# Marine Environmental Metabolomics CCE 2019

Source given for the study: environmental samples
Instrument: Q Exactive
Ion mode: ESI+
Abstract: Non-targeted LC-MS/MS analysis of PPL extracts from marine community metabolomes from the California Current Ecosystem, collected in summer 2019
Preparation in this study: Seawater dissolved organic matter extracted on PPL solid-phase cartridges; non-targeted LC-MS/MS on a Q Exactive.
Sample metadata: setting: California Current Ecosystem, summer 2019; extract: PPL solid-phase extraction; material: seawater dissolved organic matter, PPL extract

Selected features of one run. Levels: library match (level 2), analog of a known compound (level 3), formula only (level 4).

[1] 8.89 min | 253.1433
81.0705; 98 (C6H9+)
95.0861; 116 (C7H11+)
107.0859; 139 (C8H11+)
109.0652; 141 (C7H9O+)
109.1016; 105 (C8H13+)
119.0858; 141 (C9H11+)
121.1014; 119 (C9H13+)
123.0809; 112 (C8H11O+)
133.1012; 157
135.0807; 111 (C9H11O+)
147.1171; 136 (C11H15+)
149.1325; 121 (C11H17+)
151.0756; 188 (C9H11O2+)
175.1122; 134 (C12H15O+)
175.1487; 97 (C13H19+)
189.1641; 132
193.1224; 999 (C12H17O2+)
217.1584; 134
221.1179; 101 (C13H17O3+)
235.1323; 120
235.1686; 241
253.1438; 136 (precursor)
Assignment: Likely formula C14H20O4 ([M+H]+, ion C14H21O4+).

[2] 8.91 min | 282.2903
75.0924; 255 (C3H11N2+)
79.0549; 44 (C6H7+)
81.0705; 723 (C6H9+)
84.0814; 61 (C5H10N+)
95.0861; 222 (C7H11+)
112.1125; 330 (C7H14N+)
129.1388; 251 (C7H17N2+)
137.1324; 50 (C10H17+)
146.1653; 153 (C7H20N3+)
159.1172; 27
187.1123; 27
205.1225; 40
211.2170; 315 (C13H27N2+)
222.1127; 26
233.1169; 120
247.1321; 48
247.1699; 36
250.1081; 110
265.1444; 46
265.1802; 35
265.2639; 39 (C17H33N2+)
282.2904; 999 (precursor)
Assignment: Likely formula C17H35N3 ([M+H]+, ion C17H36N3+).
Ranked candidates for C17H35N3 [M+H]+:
  0.08 CC(C)=CCCC(C)=CCNCCCNCCCCN (in silico)
  0.06 CC(C)=CCCC(C)=CCNCCCCNCCCN (in silico)
  0.86 none of these

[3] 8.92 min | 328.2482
81.0705; 54
95.0861; 67
98.0606; 29
98.0969; 32
99.0809; 46
107.0859; 21 (C8H11+)
123.0807; 50 (C8H11O+)
135.1170; 26 (C10H15+)
140.1071; 296 (C8H14NO+)
141.0911; 47
155.1067; 40
158.1177; 999 (C8H16NO2+)
176.1282; 436 (C8H18NO3+)
310.2377; 119 (C18H32NO3+)
328.2484; 314 (precursor)
Assignment: Level 3: C18H33NO4 | [M+H]+ | C1CCCCCCC(=O)NC(CC(C)C)C(O)CC(=O)OC1C or isomer

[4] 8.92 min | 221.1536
91.0547; 26
105.0703; 87 (C8H9+)
107.0859; 26
119.0858; 103 (C9H11+)
121.1015; 615 (C9H13+)
123.0807; 375 (C8H11O+)
131.0855; 44 (C10H11+)
133.1013; 43
137.0599; 31
145.1013; 81
147.0805; 27
147.1169; 999 (C11H15+)
161.0960; 64 (C11H13O+)
161.1325; 46 (C12H17+)
163.1118; 617 (C11H15O+)
165.0911; 455 (C10H13O2+)
171.1170; 51 (C13H15+)
174.1042; 48
175.1119; 32
189.1275; 740 (C13H17O+)
203.1066; 33
221.1536; 702 (precursor)
Assignment: The ion is C14H21O2+.

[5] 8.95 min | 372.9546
81.0705; 56 (C6H9+)
105.0704; 39
107.0859; 48 (C8H11+)
109.0653; 37
119.0859; 51 (C9H11+)
121.1012; 49 (C9H13+)
133.1015; 47
135.0805; 49 (C9H11O+)
143.0854; 42 (C11H11+)
145.1014; 41
149.0965; 41 (C10H13O+)
157.1010; 42 (C12H13+)
183.1172; 38
220.9835; 537 (C10H8BrN+•)
299.9017; 999 (C10H8Br2N+)
309.1843; 53
313.1439; 71
313.1809; 51
327.1966; 50
355.1529; 42
355.1905; 98
372.9563; 72 (precursor)
Assignment: Likely formula C13H14Br2N2O ([M+H]+, ion C13H15Br2N2O+). Likely class: Indoles and derivatives.

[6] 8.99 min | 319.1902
105.0703; 224 (C8H9+)
107.0860; 295 (C8H11+)
119.0856; 231 (C9H11+)
121.0651; 999 (C8H9O+)
121.1015; 232 (C9H13+)
133.1015; 234
145.1012; 260
157.1010; 313 (C12H13+)
159.1167; 265 (C12H15+)
171.1167; 316 (C13H15+)
185.1331; 229 (C14H17+)
199.1120; 266 (C14H15O+)
199.1482; 213
213.1278; 260 (C15H17O+)
217.1228; 209 (C14H17O2+)
241.1592; 228 (C17H21O+)
255.1741; 250
273.1848; 458 (C18H25O2+)
283.1696; 266 (C19H23O2+)
301.1427; 275
301.1798; 498 (C19H25O3+)
319.1904; 903 (precursor)
Assignment: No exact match. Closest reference: parthenolide, C=C1C(=O)OC2C1CCC(C)=CCCC1(C)OC21 ([M+H]+ 249.1485), shifted by +70.0419 (+C4H6O). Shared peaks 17, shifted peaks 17. Likely C19H26O4, observed as [M+H]+. Treat the relationship as a lead only.

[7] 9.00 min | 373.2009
81.0704; 194 (C6H9+)
95.0859; 190 (C7H11+)
105.0701; 148 (C8H9+)
107.0858; 201 (C8H11+)
109.0653; 185 (C7H9O+)
109.1014; 185 (C8H13+)
119.0859; 180 (C9H11+)
121.1012; 170 (C9H13+)
131.0859; 168 (C10H11+)
133.1014; 183
135.0805; 157 (C9H11O+)
157.1009; 210 (C12H13+)
159.0807; 149 (C11H11O+)
161.0957; 162 (C11H13O+)
171.1172; 158 (C13H15+)
173.0962; 173 (C12H13O+)
295.1685; 176
309.1846; 170
313.1807; 168 (C20H25O3+)
327.1959; 184 (C21H27O3+)
355.1906; 342 (C22H27O4+)
373.2002; 999 (precursor)
Assignment: The ion is C22H29O5+.

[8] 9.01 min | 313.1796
81.0704; 163 (C6H9+)
91.0547; 305 (C7H7+)
95.0860; 177 (C7H11+)
107.0860; 172 (C8H11+)
119.0859; 220 (C9H11+)
121.1015; 158 (C9H13+)
125.0602; 211 (C7H9O2+)
133.1015; 167
143.0857; 158 (C11H11+)
145.1013; 157
157.1019; 185 (C12H13+)
169.1016; 201 (C13H13+)
171.1168; 329 (C13H15+)
183.1173; 240 (C14H15+)
197.0965; 170 (C14H13O+)
211.1115; 301 (C15H15O+)
239.1063; 213
253.1600; 160 (C18H21O+)
267.1378; 203 (C18H19O2+)
267.1740; 161
295.1689; 248
313.1797; 999 (precursor)
Assignment: The ion is C20H25O3+.

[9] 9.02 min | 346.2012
81.0706; 45 (C6H9+)
95.0862; 53 (C7H11+)
109.1018; 46 (C8H13+)
119.0860; 57 (C9H11+)
157.1016; 57 (C12H13+)
173.0968; 52 (C12H13O+)
183.1175; 50 (C14H15+)
187.1119; 53 (C13H15O+)
211.1120; 46 (C15H15O+)
220.1333; 235 (C13H18NO2+)
255.1750; 176 (C18H23O+)
265.1594; 69 (C19H21O+)
269.1544; 51 (C18H21O2+)
283.1346; 45 (C18H19O3+)
283.1698; 205 (C19H23O2+)
286.1797; 250
301.1801; 91 (C19H25O3+)
311.1636; 156
328.1600; 46
328.1971; 55
329.1752; 295 (C20H25O4+)
346.2029; 999 (precursor)
Assignment: The ion is C20H28NO4+.

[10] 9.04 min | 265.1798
93.0706; 97 (C7H9+)
95.0861; 94 (C7H11+)
107.0859; 193 (C8H11+)
109.1016; 93 (C8H13+)
119.0858; 118 (C9H11+)
121.1015; 145 (C9H13+)
133.1014; 124
135.0803; 109 (C9H11O+)
135.1169; 139 (C10H15+)
145.1013; 227
147.1168; 109 (C11H15+)
149.0962; 157 (C10H13O+)
159.1170; 191 (C12H15+)
163.1118; 363 (C11H15O+)
191.1067; 143 (C12H15O2+)
193.1226; 103 (C12H17O2+)
201.1638; 133 (C15H21+)
205.1222; 104 (C13H17O2+)
219.1743; 377 (C15H23O+)
229.1587; 123 (C16H21O+)
247.1694; 383 (C16H23O2+)
265.1801; 999 (precursor)
Assignment: The ion is C16H25O3+.

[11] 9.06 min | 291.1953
95.0860; 70 (C7H11+)
107.0860; 79 (C8H11+)
119.0859; 98 (C9H11+)
133.1013; 121
145.1013; 67
149.0963; 80 (C10H13O+)
157.1013; 77 (C12H13+)
171.1169; 112 (C13H15+)
173.1324; 64 (C13H17+)
175.1118; 172 (C12H15O+)
185.1326; 83 (C14H17+)
203.1432; 112 (C14H19O+)
211.1481; 69 (C16H19+)
213.1638; 122 (C16H21+)
215.1430; 74 (C15H19O+)
229.1589; 165 (C16H21O+)
231.1394; 103 (C15H19O2+)
231.1743; 336 (C16H23O+)
255.1745; 162 (C18H23O+)
273.1503; 69
273.1848; 999 (C18H25O2+)
291.1953; 421 (precursor)
Assignment: Likely formula C18H26O3 ([M+H]+, ion C18H27O3+).

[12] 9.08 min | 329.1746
81.0706; 60 (C6H9+)
91.0550; 63 (C7H7+)
95.0861; 62 (C7H11+)
107.0860; 88 (C8H11+)
109.0287; 59 (C6H5O2+)
119.0858; 102 (C9H11+)
133.1012; 61
135.0804; 122 (C9H11O+)
149.0600; 68 (C9H9O2+)
155.1068; 81 (C9H15O2+)
156.1102; 71
163.0754; 243 (C10H11O2+)
183.1170; 75 (C14H15+)
187.1115; 61 (C13H15O+)
191.0704; 999 (C11H11O3+)
223.1481; 64 (C17H19+)
237.1640; 70 (C18H21+)
265.1590; 59 (C19H21O+)
269.1538; 108 (C18H21O2+)
283.1691; 121
311.1648; 316 (C20H23O3+)
329.1740; 577 (precursor)
Assignment: The ion is C20H25O4+.

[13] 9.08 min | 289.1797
93.0705; 207 (C7H9+)
95.0861; 184 (C7H11+)
107.0860; 197 (C8H11+)
109.0651; 182 (C7H9O+)
119.0858; 195 (C9H11+)
121.0651; 205 (C8H9O+)
121.1014; 203 (C9H13+)
145.1012; 187
149.0598; 241 (C9H9O2+)
159.1168; 209 (C12H15+)
171.1168; 189 (C13H15+)
173.0963; 175 (C12H13O+)
177.0914; 193 (C11H13O2+)
185.1329; 200 (C14H17+)
187.1122; 233 (C13H15O+)
229.1225; 266 (C15H17O2+)
229.1585; 302 (C16H21O+)
243.1378; 245 (C16H19O2+)
243.1746; 316 (C17H23O+)
271.1342; 223
271.1699; 866 (C18H23O2+)
289.1804; 999 (precursor)
Assignment: The ion is C18H25O3+.

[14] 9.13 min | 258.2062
79.0549; 35
81.0705; 255 (C6H9+)
83.0861; 98 (C6H11+)
93.0704; 89 (C7H9+)
95.0860; 219 (C7H11+)
97.1016; 85 (C7H13+)
107.0859; 131 (C8H11+)
109.1015; 181 (C8H13+)
111.1172; 33
121.1014; 116 (C9H13+)
123.1171; 130 (C9H15+)
135.1169; 76 (C10H15+)
137.1324; 37
149.1325; 132 (C11H17+)
163.1481; 214 (C12H19+)
173.1326; 88 (C13H17+)
180.1747; 237 (C12H22N+)
181.1587; 95 (C12H21O+)
198.1855; 35
208.1696; 98 (C13H22NO+)
222.2216; 363
226.1801; 999 (C13H24NO2+)
Assignment: The ion is C14H28NO3+.

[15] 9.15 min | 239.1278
83.0497; 29
93.0704; 29
95.0859; 31
101.0601; 28
107.0860; 36
109.0650; 43 (C7H9O+)
109.1015; 28
119.0857; 36
121.1013; 27
123.0809; 35
133.1011; 30
137.0961; 69 (C9H13O+)
139.1119; 102 (C9H15O+)
147.1167; 35
161.0963; 29
165.0912; 999 (C10H13O2+)
179.1072; 41 (C11H15O2+)
207.1018; 62 (C12H15O3+)
207.1377; 31
221.1175; 36
221.1536; 141
239.1278; 102 (precursor)
Assignment: Likely formula C13H18O4 ([M+H]+, ion C13H19O4+).

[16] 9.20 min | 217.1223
79.0548; 107 (C6H7+)
83.0861; 130 (C6H11+)
91.0547; 101 (C7H7+)
93.0704; 90 (C7H9+)
97.1017; 638 (C7H13+)
107.0859; 270 (C8H11+)
119.0858; 113 (C9H11+)
125.0963; 798 (C8H13O+)
129.0701; 239 (C10H9+)
135.0805; 196 (C9H11O+)
143.0855; 193 (C11H11+)
147.0441; 897 (C9H7O2+)
147.1168; 188 (C11H15+)
153.0909; 137 (C9H13O2+)
157.1012; 139 (C12H13+)
171.1166; 258 (C13H15+)
175.0754; 193 (C11H11O2+)
185.0959; 181 (C13H13O+)
189.1274; 99 (C13H17O+)
199.1116; 286 (C14H15O+)
203.1276; 373
217.1221; 999 (precursor)
Assignment: The ion is C14H17O2+.

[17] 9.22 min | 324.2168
95.0859; 71 (C7H11+)
97.0653; 108 (C6H9O+)
109.0652; 64 (C7H9O+)
113.0964; 196 (C7H13O+)
121.1015; 26
145.1006; 23
151.0755; 82 (C9H11O2+)
151.1118; 23
155.1067; 999 (C9H15O2+)
163.1117; 30
173.0963; 28
193.1588; 208 (C13H21O+)
205.1224; 59 (C13H17O2+)
205.1579; 24
231.1380; 91 (C15H19O2+)
233.1536; 259 (C15H21O2+)
249.1485; 92 (C15H21O3+)
261.1848; 45 (C17H25O2+)
271.1692; 23
289.1796; 81
307.1541; 24
307.1901; 106
Assignment: The ion is C18H30NO4+.

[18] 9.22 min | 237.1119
83.0497; 59 (C5H7O+)
93.0703; 29
107.0859; 34
109.0287; 32
111.0444; 218 (C6H7O2+)
121.1015; 43 (C9H13+)
125.0600; 73 (C7H9O2+)
135.0441; 33
145.1012; 41
149.0960; 41 (C10H13O+)
153.0547; 195 (C8H9O3+)
159.1169; 48 (C12H15+)
163.1117; 74 (C11H15O+)
177.1273; 67
181.0496; 62 (C9H9O4+)
181.1223; 111 (C11H17O2+)
191.1066; 171 (C12H15O2+)
195.1015; 92 (C11H15O3+)
205.1224; 124
209.1172; 999 (C12H17O3+)
219.1008; 37
237.1105; 118 (precursor)
Assignment: The ion is C13H17O4+.

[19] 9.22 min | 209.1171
83.0498; 147 (C5H7O+)
84.9604; 51
85.0287; 50 (C4H5O2+)
93.0705; 81 (C7H9+)
97.0653; 102 (C6H9O+)
107.0495; 77 (C7H7O+)
107.0859; 101 (C8H11+)
109.0287; 86 (C6H5O2+)
111.0444; 261 (C6H7O2+)
121.1015; 87 (C9H13+)
125.0599; 191 (C7H9O2+)
135.0438; 64 (C8H7O2+)
135.0806; 52 (C9H11O+)
135.1169; 58 (C10H15+)
145.1014; 88
149.0959; 106 (C10H13O+)
153.0546; 298 (C8H9O3+)
153.0909; 45 (C9H13O2+)
163.1117; 160 (C11H15O+)
181.1221; 296 (C11H17O2+)
191.1064; 264 (C12H15O2+)
209.1173; 999 (precursor)
Assignment: The ion is C12H17O3+.

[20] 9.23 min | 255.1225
83.0498; 25
95.0861; 36
107.0859; 49 (C8H11+)
109.1015; 59 (C8H13+)
111.0444; 82 (C6H7O2+)
121.1013; 45 (C9H13+)
125.0597; 29
135.1169; 32
137.0963; 26
151.1121; 21
153.0547; 137 (C8H9O3+)
161.1326; 24
163.1116; 27
181.0495; 39
181.1222; 61 (C11H17O2+)
191.1067; 76 (C12H15O2+)
191.1794; 63
201.1638; 28
209.1172; 999 (C12H17O3+)
219.1745; 46
237.1119; 324 (C13H17O4+)
237.1849; 86
Assignment: The ion is C13H19O5+.

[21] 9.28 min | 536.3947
81.0705; 55 (C6H9+)
93.0703; 63 (C7H9+)
95.0861; 170 (C7H11+)
107.0859; 88 (C8H11+)
109.1015; 48 (C8H13+)
110.0968; 52 (C7H12N+)
119.0859; 93 (C9H11+)
121.1015; 111 (C9H13+)
133.1013; 61
147.1169; 62 (C11H15+)
156.1020; 169 (C8H14NO2+)
175.1483; 48 (C13H19+)
177.1275; 46 (C12H17O+)
195.1381; 63 (C12H19O2+)
250.2162; 59
324.2535; 127 (C19H34NO3+)
426.3368; 73 (C28H44NO2+)
444.3473; 333 (C28H46NO3+)
462.3580; 206 (C28H48NO4+)
500.3739; 198 (C31H50NO4+)
518.3843; 920 (C31H52NO5+)
536.3949; 999 (precursor)
Assignment: The ion is C31H54NO6+.

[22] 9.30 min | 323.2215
79.0548; 198 (C6H7+)
81.0705; 246 (C6H9+)
91.0547; 390 (C7H7+)
93.0703; 262 (C7H9+)
95.0860; 162 (C7H11+)
99.0808; 112 (C6H11O+)
105.0702; 346 (C8H9+)
107.0858; 196 (C8H11+)
119.0857; 372 (C9H11+)
121.1013; 496 (C9H13+)
131.0856; 329 (C10H11+)
133.1012; 999
135.1168; 338 (C10H15+)
145.1011; 307
147.1167; 699 (C11H15+)
157.1011; 184 (C12H13+)
171.1167; 300 (C13H15+)
189.1637; 115 (C14H21+)
203.1793; 218 (C15H23+)
213.1636; 809 (C16H21+)
231.1742; 851 (C16H23O+)
323.2215; 426 (precursor)
Assignment: The ion is C19H31O4+.

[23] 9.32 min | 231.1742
81.0705; 70 (C6H9+)
91.0548; 120 (C7H7+)
93.0705; 77 (C7H9+)
105.0703; 175 (C8H9+)
109.0288; 71
117.0701; 66 (C9H9+)
119.0858; 141 (C9H11+)
121.1015; 82 (C9H13+)
131.0856; 175 (C10H11+)
133.1013; 294
143.0857; 92 (C11H11+)
145.1012; 214
147.1168; 286 (C11H15+)
157.1012; 129 (C12H13+)
171.1169; 271 (C13H15+)
185.1327; 151 (C14H17+)
187.1478; 72 (C14H19+)
189.1275; 100 (C13H17O+)
195.1164; 65
213.1278; 297
213.1636; 438 (C16H21+)
231.1742; 999 (precursor)
Assignment: The ion is C16H23O+. Co-elutes with 22, which gives this ion as a fragment: possibly formed in the source.

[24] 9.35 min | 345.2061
81.0705; 133 (C6H9+)
85.0290; 230 (C4H5O2+)
93.0706; 89 (C7H9+)
105.0702; 141 (C8H9+)
107.0859; 103 (C8H11+)
119.0858; 111 (C9H11+)
121.1014; 96 (C9H13+)
133.1014; 87
165.0910; 398 (C10H13O2+)
171.1166; 85 (C13H15+)
173.0962; 85 (C12H13O+)
211.1121; 103 (C15H15O+)
225.1272; 88 (C16H17O+)
229.1229; 103 (C15H17O2+)
253.1583; 119
271.1688; 86
285.1845; 89
299.1636; 95
313.1793; 126
327.1578; 111
327.1957; 155 (C21H27O3+)
345.2054; 999 (precursor)
Assignment: The ion is C21H29O4+.

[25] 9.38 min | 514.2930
86.0970; 253 (C5H12N+)
104.1074; 921 (C5H14NO+)
125.0000; 112 (C2H6O4P+)
184.0733; 999 (C5H15NO4P+)
496.2824; 78 (C26H43NO6P+)
514.2929; 128 (precursor)
Assignment: [M+H]+ of LPC 18:5, C26H44NO7P (rule-based lipid annotation).
